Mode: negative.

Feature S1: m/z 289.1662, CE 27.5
ions = [(55.019,106,"C3H3O-"),(57.035,83,"C3H5O-"),(59.014,498,"C2H3O2-"),(71.014,999,"C3H3O2-"),(73.030,386,"C3H5O2-"),(83.014,169,"C4H3O2-"),(85.030,511,"C4H5O2-"),(89.025,75,"C3H5O3-"),(95.014,87,"C5H3O2-"),(99.009,149,"C4H3O3-"),(101.025,617,"C4H5O3-"),(113.025,394,"C5H5O3-"),(159.030,75,"C6H7O5-"),(161.046,158,"C6H9O5-")]
What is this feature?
Likely formula C14H26O6 ([M-H]-, ion C14H25O6-). Estimated probability 0.94.

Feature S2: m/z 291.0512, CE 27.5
ions = [(57.035,230,"C3H5O-"),(69.035,999,"C4H5O-"),(72.993,382,"C2HO3-"),(82.030,245),(97.030,450,"C5H5O2-"),(113.025,782,"C5H5O3-"),(141.019,271,"C6H5O4-"),(147.046,186,"C9H7O2-"),(157.066,418,"C11H9O-"),(201.056,639,"C12H9O3-"),(203.071,288,"C12H11O3-"),(246.078,317),(247.061,388,"C13H11O5-"),(291.052,236,"C14H11O7- (precursor)")]
What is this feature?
Likely formula C14H12O7 ([M-H]-, ion C14H11O7-). Estimated probability 0.97.
Structure candidates for C14H12O7 [M-H]-, most likely first: O=C(O)CCC1(C(=O)O)OC(=O)C(O)=C1c1ccccc1 (0.25); 1-oxo-2-phenylpent-2-ene-1,3,5-tricarboxylic acid, O=C(O)CCC(C(=O)O)=C(C(=O)C(=O)O)c1ccccc1 (0.13); O=Cc1ccc(C2C(O)C2(O)C2OC(=O)C(O)C2=O)cc1 (0.06); something else (0.56)

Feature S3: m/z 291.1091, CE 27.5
ions = [(59.014,999,"C2H3O2-"),(71.014,721,"C3H3O2-"),(73.030,156,"C3H5O2-"),(83.014,89,"C4H3O2-"),(85.030,241,"C4H5O2-"),(89.025,469,"C3H5O3-"),(99.009,67,"C4H3O3-"),(101.025,586,"C4H5O3-"),(113.025,289,"C5H5O3-"),(119.035,231,"C4H7O4-"),(161.046,148,"C6H9O5-"),(164.072,54),(247.119,142,"C11H19O6-"),(291.109,232,"C12H19O8- (precursor)")]
What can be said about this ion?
Likely formula C12H20O8 ([M-H]-, ion C12H19O8-). Class: Fatty Acyls. Estimated probability 0.99.
Structure candidates for C12H20O8 [M-H]-, most likely first: CC(=CCCOC1OC(CO)C(O)C(O)C1O)C(=O)O (0.06); O=C(O)CC=CCCOC1OC(CO)C(O)C(O)C1O (in silico) (0.04); something else (0.90)

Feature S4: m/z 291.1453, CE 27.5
ions = [(59.014,68,"C2H3O2-"),(125.097,23),(127.113,32,"C8H15O-"),(137.097,51,"C9H13O-"),(153.092,24),(155.108,621,"C9H15O2-"),(156.111,23),(171.103,667,"C9H15O3-"),(172.106,25),(199.098,215,"C10H15O4-"),(217.108,684,"C10H17O5-"),(218.112,23),(291.145,999,"C13H23O7- (precursor)")]
Which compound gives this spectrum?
The ion is C13H23O7-. Class: Hydroxy acids and derivatives. Estimated probability 1.00.

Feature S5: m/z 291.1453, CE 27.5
ions = [(59.014,999,"C2H3O2-"),(71.014,58,"C3H3O2-"),(72.993,31),(85.030,37),(101.025,55,"C4H5O3-"),(161.046,36),(249.135,105,"C11H21O6-")]
Annotation?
The ion is C13H23O7-. Class: Fatty Acyls. Estimated probability 1.00.

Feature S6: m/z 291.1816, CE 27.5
ions = [(55.019,122),(57.035,73),(59.014,866,"C2H3O2-"),(71.014,941,"C3H3O2-"),(73.030,435,"C3H5O2-"),(83.014,231,"C4H3O2-"),(85.030,527,"C4H5O2-"),(89.024,81),(99.009,151),(101.025,999,"C4H5O3-"),(113.025,419,"C5H5O3-"),(159.030,78),(161.046,245),(291.181,124,"C14H27O6- (precursor)")]
What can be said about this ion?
Level 2: Octyl beta-D-glucopyranoside | C14H28O6 | [M-H]- | CCCCCCCCOC1OC(CO)C(O)C(O)C1O Stereochemistry is not determined. Belongs to Fatty Acyls.

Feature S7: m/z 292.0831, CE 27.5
ions = [(59.014,181,"C2H3O2-"),(82.030,781,"C4H4NO-"),(83.014,165,"C4H3O2-"),(98.025,312,"C4H4NO2-"),(100.041,153,"C4H6NO2-"),(111.033,171,"C5H5NO2-•"),(147.045,392,"C9H7O2-"),(164.072,429,"C9H10NO2-"),(184.077,262,"C12H10NO-"),(186.093,147,"C12H12NO-"),(202.087,247,"C12H12NO2-"),(230.082,228,"C13H12NO3-"),(246.077,999,"C13H12NO4-"),(274.073,344,"C14H12NO5-")]
Which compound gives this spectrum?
The ion is C14H14NO6-. Class: Carboxylic acids and derivatives. Estimated probability 1.00.

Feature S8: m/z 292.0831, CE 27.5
ions = [(59.014,181,"C2H3O2-"),(82.030,781,"C4H4NO-"),(83.014,165,"C4H3O2-"),(98.025,312,"C4H4NO2-"),(100.041,153,"C4H6NO2-"),(111.033,171,"C5H5NO2-•"),(147.045,392,"C9H7O2-"),(164.072,429,"C9H10NO2-"),(184.077,262,"C12H10NO-"),(186.093,147,"C12H12NO-"),(202.087,247,"C12H12NO2-"),(230.082,228,"C13H12NO3-"),(246.077,999,"C13H12NO4-"),(274.073,344,"C14H12NO5-")]
Annotation?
The ion is C14H14NO6-. Class: Carboxylic acids and derivatives. Estimated probability 1.00.

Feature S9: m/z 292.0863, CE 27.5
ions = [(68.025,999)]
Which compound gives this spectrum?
Best structure, with high confidence: Triadimefon, CC(C)(C)C(=O)C(Oc1ccc(Cl)cc1)n1cncn1 (C14H16ClN3O2, [M-H]-). Class: Phenol ethers. Estimated probability 0.97.
Structure candidates for C14H16ClN3O2 [M-H]-, most likely first: Triadimefon, CC(C)(C)C(=O)C(Oc1ccc(Cl)cc1)n1cncn1 (0.97); something else (0.03)

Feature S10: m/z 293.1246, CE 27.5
ions = [(59.014,499,"C2H3O2-"),(71.014,223,"C3H3O2-"),(83.014,27,"C4H3O2-"),(85.030,43,"C4H5O2-"),(85.066,155,"C5H9O-"),(89.025,208,"C3H5O3-"),(95.014,21),(101.024,139,"C4H5O3-"),(113.025,85,"C5H5O3-"),(113.061,51,"C6H9O2-"),(115.077,21),(119.035,81,"C4H7O4-"),(131.071,650,"C6H11O3-"),(293.125,999,"C12H21O8- (precursor)")]
What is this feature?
The ion is C12H21O8-. Estimated probability 1.00.

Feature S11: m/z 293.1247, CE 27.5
ions = [(59.014,999,"C2H3O2-"),(71.014,562,"C3H3O2-"),(78.959,218),(85.030,156,"C4H5O2-"),(89.025,587,"C3H5O3-"),(96.960,595),(96.970,213),(101.025,359,"C4H5O3-"),(113.025,216,"C5H5O3-"),(119.035,238,"C4H7O4-"),(131.083,146),(136.940,106),(216.021,153),(233.048,108)]
What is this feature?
Likely formula C12H22O8 ([M-H]-, ion C12H21O8-). Estimated probability 0.93.

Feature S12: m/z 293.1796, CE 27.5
ions = [(96.960,999,"HO4S-"),(221.155,58,"C14H21O2-"),(236.105,32),(293.180,844,"C14H29O4S- (precursor)")]
What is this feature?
Likely formula C14H30O4S ([M-H]-, ion C14H29O4S-). Class: Organic sulfuric acids and derivatives. Estimated probability 0.98.
Structure candidates for C14H30O4S [M-H]-, most likely first: Myristyl sulfate, CCCCCCCCCCCCCCOS(=O)(=O)O (0.30); sodium-tetradecyl-sulfate, CCCCC(CC)CCC(CC(C)C)OS(=O)(=O)O (0.29); something else (0.41)

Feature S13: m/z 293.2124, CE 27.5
ions = [(59.014,9,"C2H3O2-"),(71.014,10),(110.139,9),(179.144,16,"C12H19O-"),(195.139,140,"C12H19O2-"),(196.146,43),(205.125,13),(223.134,122,"C13H19O3-"),(224.140,15),(231.213,11),(236.957,10),(256.131,44),(275.202,107,"C18H27O2-"),(293.213,999,"C18H29O3- (precursor)")]
What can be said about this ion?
[M-H]- of FA 18:3;O, C18H30O3; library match, given at the level the spectrum supports. Class: fatty acid.

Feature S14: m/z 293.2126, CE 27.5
ions = [(59.014,42,"C2H3O2-"),(121.102,555,"C9H13-"),(125.097,32),(171.103,999,"C9H15O3-"),(185.118,59,"C10H17O3-"),(231.212,55,"C17H27-"),(275.202,966,"C18H27O2-"),(276.205,99),(293.213,615,"C18H29O3- (precursor)")]
Annotation?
Lipid FA 18:3;O (C18H30O3, [M-H]-), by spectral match. Class: fatty acid.

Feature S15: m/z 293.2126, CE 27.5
ions = [(57.034,14),(97.066,9),(123.082,12),(125.097,48,"C8H13O-"),(141.129,15,"C9H17O-"),(149.097,23,"C10H13O-"),(185.118,99,"C10H17O3-"),(186.122,8),(197.118,27,"C11H17O3-"),(293.213,999,"C18H29O3- (precursor)")]
Best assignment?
[M-H]- of C18H30O3. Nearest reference: FA 18:3;O; the fit is partial. Class: fatty acid.

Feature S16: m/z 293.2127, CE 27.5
ions = [(57.035,67),(59.014,23),(97.066,12),(113.097,242,"C7H13O-"),(139.113,24,"C9H15O-"),(167.108,24,"C10H15O2-"),(177.128,13,"C12H17O-"),(179.108,22,"C11H15O2-"),(195.139,38,"C12H19O2-"),(220.148,18),(221.155,43,"C14H21O2-"),(236.105,23),(249.223,23,"C17H29O-"),(293.212,999,"C18H29O3- (precursor)")]
What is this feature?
Lipid FA 18:3;O (C18H30O3, [M-H]-), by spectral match. The places of the oxygens and of any double bond are not determined. (fatty acid).

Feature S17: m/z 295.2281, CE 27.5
ions = [(57.034,25),(59.014,25,"C2H3O2-"),(171.103,632,"C9H15O3-"),(183.103,30),(277.218,735,"C18H29O2-"),(278.221,37),(295.228,999,"C18H31O3- (precursor)")]
Identity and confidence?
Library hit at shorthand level: FA 18:2;O | C18H32O3 | [M-H]-. Belongs to fatty acid.

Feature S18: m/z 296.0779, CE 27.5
ions = [(59.014,50,"C2H3O2-"),(65.003,54,"C4HO-"),(71.014,122,"C3H3O2-"),(88.040,812,"C3H6NO2-"),(114.020,42,"C4H4NO3-"),(115.004,184,"C4H3O4-"),(122.038,98),(132.030,999,"C4H6NO4-"),(136.988,41),(148.017,49),(163.040,46,"C9H7O3-"),(181.051,40,"C9H9O4-"),(252.089,41),(296.078,309,"C13H14NO7- (precursor)")]
What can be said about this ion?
Likely formula C13H15NO7 ([M-H]-, ion C13H14NO7-). Class: Carboxylic acids and derivatives. Estimated probability 1.00.
Structure candidates for C13H15NO7 [M-H]-, most likely first: COc1cc(CC(=O)NC(CC(=O)O)C(=O)O)ccc1O (in silico) (0.21); something else (0.79)

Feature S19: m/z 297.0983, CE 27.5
ions = [(83.014,114,"C4H3O2-"),(85.029,50,"C4H5O2-"),(92.051,59),(97.066,59,"C6H9O-"),(107.050,47,"C7H7O-"),(123.046,52,"C7H7O2-"),(136.041,68),(137.025,82,"C7H5O3-"),(151.077,87,"C9H11O2-"),(182.022,221,"C8H6O5-•"),(235.061,53,"C12H11O5-"),(279.088,999,"C14H15O6-"),(280.091,52),(297.098,601,"C14H17O7- (precursor)")]
What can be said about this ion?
Likely formula C14H18O7 ([M-H]-, ion C14H17O7-). Estimated probability 0.99.

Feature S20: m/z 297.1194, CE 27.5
ions = [(59.014,999,"C2H3O2-"),(71.014,499,"C3H3O2-"),(73.030,84,"C3H5O2-"),(85.030,147,"C4H5O2-"),(89.025,512,"C3H5O3-"),(101.025,335,"C4H5O3-"),(113.025,204,"C5H5O3-"),(119.035,218,"C4H7O4-"),(135.067,227,"C5H11O4-"),(143.035,45,"C6H7O4-"),(161.046,154,"C6H9O5-"),(179.056,129,"C6H11O6-"),(237.098,47,"C9H17O7-"),(297.119,425,"C11H21O9- (precursor)")]
What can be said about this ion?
The ion is C11H21O9-. Estimated probability 1.00.

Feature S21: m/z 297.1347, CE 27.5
ions = [(57.035,602,"C3H5O-"),(59.014,344,"C2H3O2-"),(83.050,347,"C5H7O-"),(95.050,293,"C6H7O-"),(99.045,234,"C5H7O2-"),(109.030,304,"C6H5O2-"),(111.082,197,"C7H11O-"),(113.061,596,"C6H9O2-"),(153.092,595,"C9H13O2-"),(177.092,480,"C11H13O2-"),(235.134,199,"C14H19O3-"),(253.145,408,"C14H21O4-"),(279.087,213),(297.134,999,"C15H21O6- (precursor)")]
Annotation?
Likely formula C15H22O6 ([M-H]-, ion C15H21O6-). Estimated probability 0.98.

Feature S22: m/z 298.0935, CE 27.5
ions = [(92.051,707,"C6H6N-"),(114.056,189,"C5H8NO2-"),(136.041,999,"C7H6NO2-")]
Annotation?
Likely formula C13H17NO7 ([M-H]-, ion C13H16NO7-). Estimated probability 0.99.
Structure candidates for C13H17NO7 [M-H]-, most likely first: anthraniloyl-O-glucose, Nc1ccccc1C(=O)OC1OC(CO)C(O)C(O)C1O (0.31); p-PAPA-Glc, Nc1ccc(C(=O)OC2OC(CO)C(O)C(O)C2O)cc1 (0.07); something else (0.62)

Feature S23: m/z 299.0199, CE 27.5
ions = [(65.003,275,"C4HO-"),(133.030,202),(136.988,170),(164.983,138),(171.045,66),(173.024,42),(183.045,61,"C12H7O2-"),(185.024,92),(199.040,133,"C12H7O3-"),(201.019,129),(213.019,64),(227.035,116,"C13H7O4-"),(271.025,120),(299.020,999,"C15H7O7- (precursor)")]
What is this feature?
Likely formula C15H8O7 ([M-H]-, ion C15H7O7-). Estimated probability 0.98.

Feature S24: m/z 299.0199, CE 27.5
ions = [(65.003,999,"C4HO-"),(96.993,224,"C4HO3-"),(133.030,241),(136.988,330),(164.983,657),(183.045,240,"C12H7O2-"),(185.024,279),(199.040,388,"C12H7O3-"),(201.019,261),(213.019,567),(227.035,743,"C13H7O4-"),(255.030,270),(271.025,217),(299.021,225,"C15H7O7- (precursor)")]
Annotation?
Likely formula C15H8O7 ([M-H]-, ion C15H7O7-). Estimated probability 0.96.

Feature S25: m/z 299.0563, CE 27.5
ions = [(68.998,162,"C3HO2-"),(92.998,87),(99.009,861,"C4H3O3-"),(123.009,729),(171.045,33),(194.994,999),(195.998,36),(267.030,79),(299.056,322,"C16H11O6- (precursor)")]
Annotation?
Likely formula C16H12O6 ([M-H]-, ion C16H11O6-). Estimated probability 0.98.
Structure candidates for C16H12O6 [M-H]-, most likely first: COC1=C(O)C(=O)C(C(=O)C=Cc2ccccc2)=C(O)C1=O (0.19); COC1=C(O)C(=O)C2=C(OC(c3ccccc3)CC2=O)C1=O (in silico) (0.08); COC(=O)C1=C(O)C(=O)C(=C(O)C=Cc2ccccc2)C1=O (in silico) (0.03); something else (0.70)

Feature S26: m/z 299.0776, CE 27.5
ions = [(59.014,98,"C2H3O2-"),(93.035,699,"C6H5O-"),(117.035,98,"C8H5O-"),(123.045,45,"C7H7O2-"),(127.004,46,"C5H3O4-"),(135.046,41,"C8H7O2-"),(137.025,999,"C7H5O3-"),(138.056,123),(211.077,56),(217.003,130),(253.051,33),(255.066,43),(284.033,119),(299.082,36)]
Annotation?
Likely formula C13H16O8 ([M-H]-, ion C13H15O8-). Class: Organooxygen compounds. Estimated probability 0.94.
Structure candidates for C13H16O8 [M-H]-, most likely first: Benzoic acid + 1O, O-Hex, O=C(O)c1ccc(OC2OC(CO)C(O)C(O)C2O)cc1 (0.15); something else (0.85)

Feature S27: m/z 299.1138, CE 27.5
ions = [(59.014,177,"C2H3O2-"),(71.014,108,"C3H3O2-"),(89.024,80,"C3H5O3-"),(93.035,629,"C6H5O-"),(101.025,51,"C4H5O3-"),(113.025,34),(119.035,39),(119.050,58,"C8H7O-"),(137.025,999,"C7H5O3-"),(217.003,35)]
Annotation?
C14H19O7- fits the precursor and fragments; [M-H]- of C14H20O7. Structure not assigned.

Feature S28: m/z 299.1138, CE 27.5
ions = [(59.014,999,"C2H3O2-"),(65.003,51),(71.014,502,"C3H3O2-"),(85.030,92,"C4H5O2-"),(89.025,606,"C3H5O3-"),(95.014,37,"C5H3O2-"),(101.025,297,"C4H5O3-"),(113.025,200,"C5H5O3-"),(119.035,241,"C4H7O4-"),(119.050,356,"C8H7O-"),(138.056,89),(164.983,42),(227.036,38),(284.033,54)]
Annotation?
Neutral formula C14H20O7 ([M-H]-); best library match Salidroside, SMILES OCC1OC(OCCc2ccc(O)cc2)C(O)C(O)C1O. Isomers are not excluded. Compound class: Organic oxygen compounds > Organooxygen compounds.

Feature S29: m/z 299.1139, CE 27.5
ions = [(59.014,999,"C2H3O2-"),(71.014,466,"C3H3O2-"),(85.030,84,"C4H5O2-"),(89.024,562,"C3H5O3-"),(93.035,106),(95.014,40,"C5H3O2-"),(101.024,264,"C4H5O3-"),(113.025,190,"C5H5O3-"),(119.035,230,"C4H7O4-"),(119.050,304,"C8H7O-"),(123.045,36),(137.025,183,"C7H5O3-"),(217.003,56),(284.033,47)]
What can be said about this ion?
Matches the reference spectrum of Salidroside. Formula C14H20O7, ion [M-H]-, structure OCC1OC(OCCc2ccc(O)cc2)C(O)C(O)C1O. No standard was run, so an isomer is possible. (Organic oxygen compounds > Organooxygen compounds).

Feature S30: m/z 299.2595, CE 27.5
ions = [(65.003,25),(136.988,34),(251.238,41,"C17H31O-"),(253.254,671,"C17H33O-"),(254.258,41),(284.033,184),(299.259,999,"C18H35O3- (precursor)")]
What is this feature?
The ion is C18H35O3-. Class: Fatty Acyls. Estimated probability 1.00.

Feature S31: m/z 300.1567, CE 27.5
ions = [(88.040,217,"C3H6NO2-"),(109.041,106,"C5H5N2O-"),(119.050,588,"C8H7O-"),(127.004,110,"C5H3O4-"),(127.052,673,"C5H7N2O2-"),(129.104,524,"C6H13N2O-"),(138.056,276,"C7H8NO2-"),(145.062,478,"C5H9N2O3-"),(154.087,123,"C8H12NO2-"),(196.146,851,"C10H18N3O-"),(214.156,419,"C10H20N3O2-"),(256.167,128,"C12H22N3O3-"),(282.146,100,"C13H20N3O4-"),(300.157,999,"C13H22N3O5- (precursor)")]
What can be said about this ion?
Likely formula C13H23N3O5 ([M-H]-, ion C13H22N3O5-). Class: Carboxylic acids and derivatives. Estimated probability 0.97.

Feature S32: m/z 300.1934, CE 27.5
ions = [(57.976,103),(87.057,156,"C3H7N2O-"),(116.072,132,"C5H10NO2-"),(127.051,79,"C5H7N2O2-"),(130.088,999,"C6H12NO2-"),(135.045,95,"C8H7O2-"),(138.056,55,"C7H8NO2-"),(139.088,55,"C7H11N2O-"),(141.104,66,"C7H13N2O-"),(164.983,48),(169.098,157,"C8H13N2O2-"),(185.166,176,"C10H21N2O-"),(256.204,180,"C13H26N3O2-"),(300.193,890,"C14H26N3O4- (precursor)")]
What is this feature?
Likely formula C14H27N3O4 ([M-H]-, ion C14H26N3O4-). Estimated probability 0.94.
Structure candidates for C14H27N3O4 [M-H]-, most likely first: Ala-Val-Leu, CC(C)CC(NC(=O)C(NC(=O)C(C)N)C(C)C)C(=O)O (0.23); Ala-Val-Ile, CCC(C)C(NC(=O)C(NC(=O)C(C)N)C(C)C)C(=O)O (0.17); something else (0.60)

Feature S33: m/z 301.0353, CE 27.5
ions = [(65.003,38,"C4HO-"),(83.014,34,"C4H3O2-"),(95.014,38,"C5H3O2-"),(107.014,28),(111.009,310,"C5H3O3-"),(123.009,44),(135.045,117),(136.988,42),(139.004,312),(151.004,25),(166.999,105),(177.019,32),(211.040,26,"C13H7O3-"),(301.036,999,"C15H9O7- (precursor)")]
What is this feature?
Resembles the [M-H]- spectrum of Gossypetin (O=c1c(O)c(-c2ccc(O)c(O)c2)oc2c(O)c(O)cc(O)c12, m/z 317.0303); the precursor differs by -O. Ion C15H9O7-, neutral C15H10O7. The link is tentative.

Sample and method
Source given for the study: Scutellaria barbata
Acquired on: Q Exactive
Data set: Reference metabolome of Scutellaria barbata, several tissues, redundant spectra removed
